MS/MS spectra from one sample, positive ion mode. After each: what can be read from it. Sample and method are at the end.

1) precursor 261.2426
120.8657 2
112.8960 13
103.0758 34 C5H11O2+
85.1016 19 C6H13+
71.0859 22 C5H11+
61.8934 2
60.9249 2
59.0495 100 C3H7O+
57.0702 34 C4H9+
-> Likely formula C15H32O3 ([M+H]+, ion C15H33O3+). Likely class: Organooxygen compounds. tR 15.9 min. Collision energy 35.
Candidates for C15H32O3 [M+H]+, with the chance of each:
1-[2-(2-methoxyethoxy)ethoxy]decane, CCCCCCCCCCOCCOCCOC (45%)
none of these (55%)

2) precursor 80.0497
80.0499 100 C5H6N+ (precursor)
63.9981 2
53.0389 7 C4H5+ loss of HCN
51.9712 1
-> The ion is C5H6N+. Possibly formed in the source. tR 15.9 min. Collision energy 35.

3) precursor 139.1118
139.1123 88 C9H15O+ (precursor)
121.1012 10 C9H13+ loss of H2O
94.9301 20
83.0494 12 C5H7O+ loss of C4H8
69.0339 100 C4H5O+ loss of C5H10
57.0175 9
-> The ion is C9H15O+. tR 15.9 min. Collision energy 35.

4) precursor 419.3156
222.9634 5
149.0238 100 C8H5O3+
114.0986 5
112.8959 12
85.1016 32 C6H13+
71.0859 62 C5H11+
57.0702 27 C4H9+
-> Precursor ion composition C26H43O4+; no structure assigned. tR 15.9 min. Collision energy 35.

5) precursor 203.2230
203.2232 6 C10H27N4+ (precursor)
188.9670 5
137.1144 4
129.1390 61 C7H17N2+ loss of C3H10N2
128.1022 4
112.1126 100
84.0812 38 C5H10N+
72.0811 7 C4H10N+
58.0653 17 C3H8N+
-> Neutral formula C10H26N4 ([M+H]+); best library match Spermine, SMILES N(CCCN)CCCCNCCCN. Class: Organic nitrogen compounds > Organonitrogen compounds. tR 15.9 min. Collision energy 35.

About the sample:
Organism: Vibrio cholerae
Instrument: Thermo Fusion Orbitrap
Run details: genotype: wild type; strain: N16961 background; material: bacterial cells; method: hilic pos; sample source: Bacterial origin
Data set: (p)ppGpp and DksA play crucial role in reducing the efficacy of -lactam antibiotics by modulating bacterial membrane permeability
